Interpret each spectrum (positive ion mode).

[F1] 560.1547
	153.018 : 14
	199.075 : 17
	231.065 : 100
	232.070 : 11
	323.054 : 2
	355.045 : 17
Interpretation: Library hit: O=C1Oc2cc(O)cc(O)c2C(c2ccc(O)cc2)C1C1C(=O)Oc2cc(O)cc(O)c2C1c1ccc(O)cc1; C30H22O10; [M+NH4]+. Observed at 250 s.
Peak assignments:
- 153.018: C7H5O4+
- 199.075: C13H11O2+
- 231.065: C13H11O4+
- 323.054: C18H11O6+
- 355.045: C18H11O8+

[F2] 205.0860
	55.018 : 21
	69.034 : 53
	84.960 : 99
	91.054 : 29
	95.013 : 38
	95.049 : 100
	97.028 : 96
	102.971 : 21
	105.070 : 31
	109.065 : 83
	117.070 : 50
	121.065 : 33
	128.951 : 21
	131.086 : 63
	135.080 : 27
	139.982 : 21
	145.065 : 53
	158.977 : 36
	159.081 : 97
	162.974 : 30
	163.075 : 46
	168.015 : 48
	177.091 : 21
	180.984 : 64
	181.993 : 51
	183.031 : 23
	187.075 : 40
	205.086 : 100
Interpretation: The ion is C12H13O3+. Observed at 211 s.
Peak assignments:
- 55.018: C3H3O+
- 69.034: C4H5O+
- 91.054: C7H7+
- 95.013: C5H3O2+
- 95.049: C6H7O+
- 97.028: C5H5O2+
- 105.070: C8H9+
- 109.065: C7H9O+ (C5H4O2 lost)
- 117.070: C9H9+ (C3H4O3 lost)
- 121.065: C8H9O+ (C4H4O2 lost)
- 131.086: C10H11+ (C2H2O3 lost)
- 135.080: C9H11O+ (C3H2O2 lost)
- 145.065: C10H9O+ (C2H4O2 lost)
- 159.081: C11H11O+ (CH2O2 lost)
- 163.075: C10H11O2+ (C2H2O lost)
- 177.091: C11H13O2+ (CO lost)
- 187.075: C12H11O2+ (H2O lost)
- 205.086: precursor

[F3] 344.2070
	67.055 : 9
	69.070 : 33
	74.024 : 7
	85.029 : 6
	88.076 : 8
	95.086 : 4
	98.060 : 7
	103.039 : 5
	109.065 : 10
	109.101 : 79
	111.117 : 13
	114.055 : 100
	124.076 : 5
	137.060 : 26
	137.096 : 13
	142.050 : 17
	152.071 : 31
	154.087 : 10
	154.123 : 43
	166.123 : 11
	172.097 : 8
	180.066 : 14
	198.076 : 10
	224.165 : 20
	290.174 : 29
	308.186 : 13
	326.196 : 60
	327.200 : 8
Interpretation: Level 2: 3-hydroxy-6-[[(E)-3-hydroxy-2,4-dimethylhept-4-enoyl]amino]-2,4-dimethyl-5-oxohexanoic acid | C17H29NO6 | [M+H]+ | O=C(NCC(=O)C(C)C(O)C(C)C(=O)O)C(C)C(O)C(C)=CCC. Observed at 206 s.
Peak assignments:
- 67.055: C5H7+
- 69.070: C5H9+ (*C(C)=CCC)
- 74.024: C2H4NO2+
- 85.029: C4H5O2+
- 88.076: C4H10NO+
- 95.086: C7H11+
- 98.060: C5H8NO+
- 103.039: C4H7O3+ (*C(O)C(C)C(=O)O)
- 109.065: C7H9O+
- 109.101: C8H13+
- 111.117: C8H15+
- 114.055: C5H8NO2+
- 124.076: C7H10NO+
- 137.060: C8H9O2+
- 137.096: C9H13O+
- 142.050: C6H8NO3+
- 152.071: C8H10NO2+
- 154.087: C8H12NO2+
- 154.123: C9H16NO+
- 166.123: C10H16NO+
- 172.097: C8H14NO3+
- 180.066: C9H10NO3+
- 198.076: C9H12NO4+
- 224.165: C13H22NO2+
- 290.174: C17H24NO3+ (3 H2O lost)
- 308.186: C17H26NO4+ (2 H2O lost)
- 326.196: C17H28NO5+ (H2O lost)

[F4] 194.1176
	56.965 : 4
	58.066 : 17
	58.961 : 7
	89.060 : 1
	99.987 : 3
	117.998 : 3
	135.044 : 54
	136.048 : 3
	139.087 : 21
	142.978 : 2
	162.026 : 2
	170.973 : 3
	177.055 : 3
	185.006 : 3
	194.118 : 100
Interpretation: C11H16NO2+; most likely C11H15NO2 as [M+H]+. No structure assigned. Observed at 222 s.
Peak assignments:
- 58.066: C3H8N+
- 135.044: C8H7O2+ (C3H9N lost)
- 194.118: precursor
Chance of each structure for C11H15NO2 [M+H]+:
- Butyl 4-aminobenzoate, CCCCOC(=O)c1ccc(N)cc1 (0.28)
- 1,3-Benzodioxolylbutanamine, CCC(N)Cc1ccc2c(c1)OCO2 (0.04)
- CNC(C)Cc1cccc(C(=O)O)c1 (in silico) (0.03)
- something else (0.65)

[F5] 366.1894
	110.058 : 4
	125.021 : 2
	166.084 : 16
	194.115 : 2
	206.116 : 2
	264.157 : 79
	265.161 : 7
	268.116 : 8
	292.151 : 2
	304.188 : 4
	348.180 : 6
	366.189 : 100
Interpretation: Putatively 3-hydroxy-6-[[(E)-3-hydroxy-2,4-dimethylhept-4-enoyl]amino]-2,4-dimethyl-5-oxohexanoic acid (C17H29NO6, [M+Na]+): CCC=C(C)C(O)C(C)C(=O)NCC(=O)C(C)C(O)C(C)C(=O)O. Observed at 206 s.
Peak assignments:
- 110.058: C4H9NNaO+
- 125.021: C4H6NaO3+
- 166.084: C7H13NNaO2+
- 206.116: C10H17NNaO2+
- 264.157: C13H23NNaO3+
- 268.116: C11H19NNaO5+ (C6H10O lost)
- 292.151: C14H23NNaO4+ (C3H6O2 lost)
- 348.180: C17H27NNaO5+ (H2O lost)
- 366.189: precursor

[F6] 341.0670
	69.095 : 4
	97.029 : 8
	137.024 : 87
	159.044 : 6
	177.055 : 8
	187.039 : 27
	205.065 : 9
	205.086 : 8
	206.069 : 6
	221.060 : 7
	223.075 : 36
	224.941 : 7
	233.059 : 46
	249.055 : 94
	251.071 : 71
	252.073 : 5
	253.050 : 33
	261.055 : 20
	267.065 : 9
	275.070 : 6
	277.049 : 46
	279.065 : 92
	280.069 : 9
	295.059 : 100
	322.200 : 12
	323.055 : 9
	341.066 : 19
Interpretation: The ion is C18H13O7+. Observed at 182 s.
Peak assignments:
- 97.029: C5H5O2+
- 137.024: C7H5O3+
- 159.044: C10H7O2+
- 177.055: C10H9O3+
- 187.039: C11H7O3+
- 205.065: C15H9O+
- 221.060: C15H9O2+
- 223.075: C15H11O2+
- 233.059: C16H9O2+
- 249.055: C16H9O3+ (C2H4O4 lost)
- 251.071: C16H11O3+ (C2H2O4 lost)
- 253.050: C15H9O4+ (C3H4O3 lost)
- 261.055: C17H9O3+ (CH4O4 lost)
- 267.065: C16H11O4+ (C2H2O3 lost)
- 277.049: C17H9O4+ (CH2O2 + H2O lost)
- 279.065: C17H11O4+ (CH2O3 lost)
- 295.059: C17H11O5+ (CH2O2 lost)
- 323.055: C18H11O6+ (H2O lost)
- 341.066: precursor
Chance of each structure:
- Przewalskinic acid A, O=C(O)C=Cc1ccc(O)c2c1C(C(=O)O)C(c1ccc(O)c(O)c1)O2 as [M+H-H2O]+ (0.30)
- Salvianolic acid G, O=C(O)C1Cc2ccc(O)c3c2C(=Cc2ccc(O)c(O)c2O3)C1=O as [M+H]+ (0.07)
- O=C(O)C=Cc1ccc(O)c(O)c1C(=Cc1ccc(O)c(O)c1)C(=O)O as [M+H-H2O]+ (0.04)
- something else (0.59)

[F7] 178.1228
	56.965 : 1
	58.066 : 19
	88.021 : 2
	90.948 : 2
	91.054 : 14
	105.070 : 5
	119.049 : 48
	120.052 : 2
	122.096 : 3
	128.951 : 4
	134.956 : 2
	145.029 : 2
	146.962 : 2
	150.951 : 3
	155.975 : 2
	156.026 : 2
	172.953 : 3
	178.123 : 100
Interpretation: The ion is C11H16NO+. Observed at 226 s.
Peak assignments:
- 58.066: C3H8N+
- 91.054: C7H7+ (C4H9NO lost)
- 105.070: C8H9+ (C3H7NO lost)
- 119.049: C8H7O+ (C3H9N lost)
- 122.096: C8H12N+ (C3H4O lost)
- 178.123: precursor
Chance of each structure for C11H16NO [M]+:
- (3-formylphenyl)methyl-trimethylazanium, C[N+](C)(C)Cc1cccc(C=O)c1 (0.34)
- (2-formylphenyl)methyl-trimethylazanium, C[N+](C)(C)Cc1ccccc1C=O (0.27)
- trimethyl(phenacyl)azanium, C[N+](C)(C)CC(=O)c1ccccc1 (0.16)
- (4-formylphenyl)methyl-trimethylazanium, C[N+](C)(C)Cc1ccc(C=O)cc1 (0.04)
- something else (0.19)

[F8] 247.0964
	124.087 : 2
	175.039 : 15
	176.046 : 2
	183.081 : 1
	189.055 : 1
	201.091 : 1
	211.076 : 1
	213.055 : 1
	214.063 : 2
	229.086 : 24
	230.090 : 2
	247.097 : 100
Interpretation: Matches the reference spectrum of Marmesin. Formula C14H14O4, ion [M+H]+, structure CC(C)(O)C1Cc2cc3ccc(=O)oc3cc2O1. Belongs to Phenylpropanoids and polyketides / Coumarins and derivatives. Observed at 230 s.
Peak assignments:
- 175.039: C10H7O3+ (C4H8O lost)
- 211.076: C14H11O2+ (2 H2O lost)
- 229.086: C14H13O3+ (H2O lost)
- 247.097: precursor

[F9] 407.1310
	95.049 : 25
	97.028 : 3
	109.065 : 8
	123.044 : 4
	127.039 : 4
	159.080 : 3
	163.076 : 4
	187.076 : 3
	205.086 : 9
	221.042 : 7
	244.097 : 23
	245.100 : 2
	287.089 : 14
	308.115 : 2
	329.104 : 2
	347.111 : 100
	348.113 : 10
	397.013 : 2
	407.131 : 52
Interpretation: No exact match. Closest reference: [(E)-3-acetyloxy-6,7-dihydroxy-7-(6-oxo-2,3-dihydropyran-2-yl)hept-4-en-2-yl] acetate, CC(=O)OC(C)C(C=CC(O)C(O)C1CC=CC(=O)O1)OC(C)=O ([M+Na]+ 365.1207), shifted by +42.0106 (+C2H2O). So [M+Na]+ of C18H24O9. The formula is firmer than the structure. Observed at 231 s.
Peak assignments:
- 95.049: C6H7O+
- 97.028: C5H5O2+
- 109.065: C7H9O+
- 123.044: C7H7O2+
- 127.039: C6H7O3+
- 159.080: C11H11O+
- 163.076: C10H11O2+
- 187.076: C12H11O2+
- 205.086: C12H13O3+
- 221.042: C9H10NaO5+
- 287.089: C14H16NaO5+
- 347.111: C16H20NaO7+ (C2H4O2 lost)
- 407.131: precursor

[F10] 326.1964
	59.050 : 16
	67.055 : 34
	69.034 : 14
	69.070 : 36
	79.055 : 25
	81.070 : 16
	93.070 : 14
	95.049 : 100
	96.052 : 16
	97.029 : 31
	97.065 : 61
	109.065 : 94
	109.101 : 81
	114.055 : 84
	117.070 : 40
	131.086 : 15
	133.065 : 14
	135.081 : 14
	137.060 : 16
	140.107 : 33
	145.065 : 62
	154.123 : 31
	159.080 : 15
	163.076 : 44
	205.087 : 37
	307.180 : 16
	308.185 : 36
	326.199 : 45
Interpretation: The ion is C17H28NO5+. Observed at 226 s.
Peak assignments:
- 59.050: C3H7O+
- 67.055: C5H7+
- 69.034: C4H5O+
- 69.070: C5H9+
- 79.055: C6H7+
- 81.070: C6H9+
- 93.070: C7H9+
- 95.049: C6H7O+
- 97.029: C5H5O2+
- 97.065: C6H9O+
- 109.065: C7H9O+
- 109.101: C8H13+
- 114.055: C5H8NO2+
- 117.070: C9H9+
- 131.086: C10H11+
- 133.065: C9H9O+
- 135.081: C9H11O+
- 137.060: C8H9O2+
- 140.107: C8H14NO+
- 145.065: C10H9O+
- 154.123: C9H16NO+
- 159.080: C11H11O+
- 163.076: C10H11O2+
- 308.185: C17H26NO4+ (H2O lost)
- 326.199: precursor

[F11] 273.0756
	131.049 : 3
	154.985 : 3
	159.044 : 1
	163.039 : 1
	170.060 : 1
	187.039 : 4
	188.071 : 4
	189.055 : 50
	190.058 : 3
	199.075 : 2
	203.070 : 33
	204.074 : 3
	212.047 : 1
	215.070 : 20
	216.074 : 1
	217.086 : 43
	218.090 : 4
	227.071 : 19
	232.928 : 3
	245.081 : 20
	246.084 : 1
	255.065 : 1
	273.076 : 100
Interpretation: Level 2: 7-methoxy-8-(3-methyl-5-oxo-2H-furan-4-yl)chromen-2-one | C15H12O5 | [M+H]+ | COc1ccc2ccc(=O)oc2c1C1=C(C)COC1=O. Observed at 207 s.
Peak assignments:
- 131.049: C9H7O+
- 159.044: C10H7O2+
- 163.039: C9H7O3+
- 187.039: C11H7O3+ (C4H6O2 lost)
- 189.055: C11H9O3+ (C4H4O2 lost)
- 199.075: C13H11O2+ (C2H2O3 lost)
- 203.070: C12H11O3+ (C3H2O2 lost)
- 215.070: C13H11O3+ (C2H2O2 lost)
- 217.086: C13H13O3+ (C2O2 lost)
- 227.071: C14H11O3+ (CH2O2 lost)
- 245.081: C14H13O4+ (CO lost)
- 255.065: C15H11O4+ (H2O lost)
- 273.076: precursor

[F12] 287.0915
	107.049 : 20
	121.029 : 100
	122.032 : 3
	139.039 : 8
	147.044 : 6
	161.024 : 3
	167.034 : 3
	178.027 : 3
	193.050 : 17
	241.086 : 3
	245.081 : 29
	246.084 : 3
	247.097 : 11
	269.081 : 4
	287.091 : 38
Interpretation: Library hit: licochalcone B; C16H14O5; [M+H]+; COc1c(C=CC(=O)c2ccc(O)cc2)ccc(O)c1O. Stereochemistry is not determined. (Linear 1,3-diarylpropanoids). Observed at 251 s.
Peak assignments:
- 107.049: C7H7O+
- 121.029: C7H5O2+ (*C(=O)c1ccc(O)cc1)
- 139.039: C7H7O3+ (*c1ccc(O)c(O)c1OC)
- 147.044: C9H7O2+ coumaroyl acylium
- 161.024: C9H5O3+
- 167.034: C8H7O4+
- 193.050: C10H9O4+ (*C(=O)C=Cc1ccc(O)c(O)c1OC)
- 241.086: C15H13O3+ (CH2O2 lost)
- 245.081: C14H13O4+ (C2H2O lost)
- 269.081: C16H13O4+ (H2O lost)
- 287.091: precursor

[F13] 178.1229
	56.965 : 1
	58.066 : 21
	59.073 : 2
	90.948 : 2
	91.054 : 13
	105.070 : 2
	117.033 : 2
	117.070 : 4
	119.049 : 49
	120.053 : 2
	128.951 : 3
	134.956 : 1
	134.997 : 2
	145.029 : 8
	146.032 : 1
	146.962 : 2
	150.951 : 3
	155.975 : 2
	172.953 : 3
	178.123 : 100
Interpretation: The ion is C11H16NO+. Observed at 214 s.
Peak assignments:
- 58.066: C3H8N+
- 91.054: C7H7+ (C4H9NO lost)
- 117.070: C9H9+ (C2H7NO lost)
- 119.049: C8H7O+ (C3H9N lost)
- 178.123: precursor
Chance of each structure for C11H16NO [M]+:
- (3-formylphenyl)methyl-trimethylazanium, C[N+](C)(C)Cc1cccc(C=O)c1 (0.34)
- (2-formylphenyl)methyl-trimethylazanium, C[N+](C)(C)Cc1ccccc1C=O (0.27)
- trimethyl(phenacyl)azanium, C[N+](C)(C)CC(=O)c1ccccc1 (0.16)
- (4-formylphenyl)methyl-trimethylazanium, C[N+](C)(C)Cc1ccc(C=O)cc1 (0.04)
- something else (0.19)

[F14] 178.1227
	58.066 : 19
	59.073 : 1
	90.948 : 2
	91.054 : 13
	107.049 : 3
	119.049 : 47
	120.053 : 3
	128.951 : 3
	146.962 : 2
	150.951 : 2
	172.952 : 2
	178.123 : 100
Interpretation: The ion is C11H16NO+. Observed at 247 s.
Peak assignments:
- 58.066: C3H8N+
- 91.054: C7H7+ (C4H9NO lost)
- 107.049: C7H7O+ (C4H9N lost)
- 119.049: C8H7O+ (C3H9N lost)
- 178.123: precursor
Chance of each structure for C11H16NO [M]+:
- (3-formylphenyl)methyl-trimethylazanium, C[N+](C)(C)Cc1cccc(C=O)c1 (0.34)
- (2-formylphenyl)methyl-trimethylazanium, C[N+](C)(C)Cc1ccccc1C=O (0.27)
- trimethyl(phenacyl)azanium, C[N+](C)(C)CC(=O)c1ccccc1 (0.16)
- (4-formylphenyl)methyl-trimethylazanium, C[N+](C)(C)Cc1ccc(C=O)cc1 (0.04)
- something else (0.19)

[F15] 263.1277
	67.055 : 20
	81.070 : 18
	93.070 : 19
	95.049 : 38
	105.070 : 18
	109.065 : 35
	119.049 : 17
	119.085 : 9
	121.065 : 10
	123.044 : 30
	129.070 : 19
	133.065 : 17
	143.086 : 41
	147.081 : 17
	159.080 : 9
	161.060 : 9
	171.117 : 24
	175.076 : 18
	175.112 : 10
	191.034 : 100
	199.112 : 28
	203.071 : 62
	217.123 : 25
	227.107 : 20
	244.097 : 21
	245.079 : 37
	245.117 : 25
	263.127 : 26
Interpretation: The ion is C15H19O4+. Observed at 198 s.
Peak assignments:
- 67.055: C5H7+
- 81.070: C6H9+
- 93.070: C7H9+
- 95.049: C6H7O+
- 105.070: C8H9+
- 109.065: C7H9O+
- 119.049: C8H7O+
- 119.085: C9H11+
- 121.065: C8H9O+
- 123.044: C7H7O2+
- 129.070: C10H9+
- 133.065: C9H9O+
- 143.086: C11H11+
- 147.081: C10H11O+
- 159.080: C11H11O+
- 161.060: C10H9O2+
- 171.117: C13H15+ (C2H4O4 lost)
- 175.076: C11H11O2+ (C4H8O2 lost)
- 175.112: C12H15O+ (C3H4O3 lost)
- 191.034: C10H7O4+ (C5H12 lost)
- 199.112: C14H15O+ (CH2O2 + H2O lost)
- 203.071: C12H11O3+ (C3H8O lost)
- 217.123: C14H17O2+ (CH2O2 lost)
- 227.107: C15H15O2+ (2 H2O lost)
- 245.117: C15H17O3+ (H2O lost)
- 263.127: precursor

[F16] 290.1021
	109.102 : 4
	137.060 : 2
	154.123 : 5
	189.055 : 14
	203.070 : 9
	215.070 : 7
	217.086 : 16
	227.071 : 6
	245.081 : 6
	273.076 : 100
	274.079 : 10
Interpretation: C15H16NO5+; most likely C15H12O5 as [M+NH4]+. No structure assigned. Observed at 220 s.
Peak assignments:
- 189.055: C11H9O3+
- 203.070: C12H11O3+ (C3H5NO2 lost)
- 215.070: C13H11O3+ (C2H5NO2 lost)
- 217.086: C13H13O3+ (C2H3NO2 lost)
- 227.071: C14H11O3+ (CH5NO2 lost)
- 245.081: C14H13O4+ (CH3NO lost)
- 273.076: C15H13O5+ (NH3 lost)
Chance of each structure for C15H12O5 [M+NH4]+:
- 7-methoxy-8-(3-methyl-5-oxo-2H-furan-4-yl)chromen-2-one, COc1ccc2ccc(=O)oc2c1C1=C(C)COC1=O (0.39)
- 7-methoxy-8-(4-methyl-5-oxo-2H-furan-3-yl)chromen-2-one, COc1ccc2ccc(=O)oc2c1C1=C(C)C(=O)OC1 (0.18)
- 7-methoxy-6-(4-methyl-5-oxo-2H-furan-2-yl)chromen-2-one, COc1cc2oc(=O)ccc2cc1C1C=C(C)C(=O)O1 (0.04)
- something else (0.39)

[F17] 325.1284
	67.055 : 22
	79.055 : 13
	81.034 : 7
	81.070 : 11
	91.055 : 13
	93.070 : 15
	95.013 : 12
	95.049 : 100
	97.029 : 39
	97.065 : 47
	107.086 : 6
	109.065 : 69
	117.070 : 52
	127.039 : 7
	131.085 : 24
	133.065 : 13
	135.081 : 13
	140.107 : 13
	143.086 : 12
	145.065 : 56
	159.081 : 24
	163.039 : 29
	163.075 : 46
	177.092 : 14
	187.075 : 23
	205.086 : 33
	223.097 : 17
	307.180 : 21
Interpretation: C16H21O7+; most likely C16H20O7 as [M+H]+. No structure assigned. Observed at 227 s.
Peak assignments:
- 67.055: C5H7+
- 79.055: C6H7+
- 81.034: C5H5O+
- 81.070: C6H9+
- 91.055: C7H7+
- 93.070: C7H9+
- 95.013: C5H3O2+
- 95.049: C6H7O+
- 97.029: C5H5O2+
- 97.065: C6H9O+
- 107.086: C8H11+
- 109.065: C7H9O+
- 117.070: C9H9+
- 127.039: C6H7O3+
- 131.085: C10H11+
- 133.065: C9H9O+
- 135.081: C9H11O+
- 143.086: C11H11+
- 145.065: C10H9O+
- 159.081: C11H11O+
- 163.039: C9H7O3+
- 163.075: C10H11O2+
- 177.092: C11H13O2+
- 187.075: C12H11O2+
- 205.086: C12H13O3+
- 223.097: C12H15O4+
Chance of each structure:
- CC(=O)OC(C)C(C=CC1OC1C1CC=CC(=O)O1)OC(C)=O as [M+H]+ (0.21)
- CC(=O)OC(C)C(C=CC(O)C(O)C1CC=CC(=O)O1)OC(C)=O as [M+H-H2O]+ (0.15)
- something else (0.64)

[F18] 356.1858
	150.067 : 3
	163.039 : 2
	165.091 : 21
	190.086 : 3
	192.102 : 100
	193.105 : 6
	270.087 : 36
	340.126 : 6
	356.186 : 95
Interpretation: The ion is C21H26NO4+. Observed at 200 s.
Peak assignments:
- 165.091: C10H13O2+
- 192.102: C11H14NO2+
- 356.186: precursor

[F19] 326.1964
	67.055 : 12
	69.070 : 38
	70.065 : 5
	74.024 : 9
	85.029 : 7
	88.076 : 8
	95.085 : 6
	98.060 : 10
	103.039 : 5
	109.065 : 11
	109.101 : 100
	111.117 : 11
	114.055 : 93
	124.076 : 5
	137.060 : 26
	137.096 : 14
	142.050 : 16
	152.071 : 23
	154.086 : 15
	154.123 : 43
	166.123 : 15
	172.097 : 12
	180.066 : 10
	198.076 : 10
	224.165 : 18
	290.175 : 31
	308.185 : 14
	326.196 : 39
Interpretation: The ion is C17H28NO5+. Observed at 204 s.
Peak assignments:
- 67.055: C5H7+
- 69.070: C5H9+
- 70.065: C4H8N+
- 74.024: C2H4NO2+
- 85.029: C4H5O2+
- 88.076: C4H10NO+
- 95.085: C7H11+
- 98.060: C5H8NO+
- 103.039: C4H7O3+
- 109.065: C7H9O+
- 109.101: C8H13+
- 111.117: C8H15+
- 114.055: C5H8NO2+
- 124.076: C7H10NO+
- 137.060: C8H9O2+
- 137.096: C9H13O+
- 142.050: C6H8NO3+
- 152.071: C8H10NO2+
- 154.086: C8H12NO2+
- 154.123: C9H16NO+
- 166.123: C10H16NO+
- 172.097: C8H14NO3+
- 180.066: C9H10NO3+
- 198.076: C9H12NO4+
- 224.165: C13H22NO2+
- 290.175: C17H24NO3+ (2 H2O lost)
- 308.185: C17H26NO4+ (H2O lost)
- 326.196: precursor

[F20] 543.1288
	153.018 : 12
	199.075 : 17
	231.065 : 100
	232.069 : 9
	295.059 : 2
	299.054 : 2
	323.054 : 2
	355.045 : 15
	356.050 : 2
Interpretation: C30H22O10, [M+H]+, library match (level 2). SMILES O=C1Oc2cc(O)cc(O)c2C(c2ccc(O)cc2)C1C1C(=O)Oc2cc(O)cc(O)c2C1c1ccc(O)cc1. Observed at 249 s.
Peak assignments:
- 153.018: C7H5O4+
- 199.075: C13H11O2+
- 231.065: C13H11O4+
- 299.054: C16H11O6+
- 323.054: C18H11O6+
- 355.045: C18H11O8+

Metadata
Instrument: Q-Exactive plus
Dose: concentration level 1
Run type: standard
Method: MS1 resolution 17K, TOP4
Material: NIH standard mixture
Dataset: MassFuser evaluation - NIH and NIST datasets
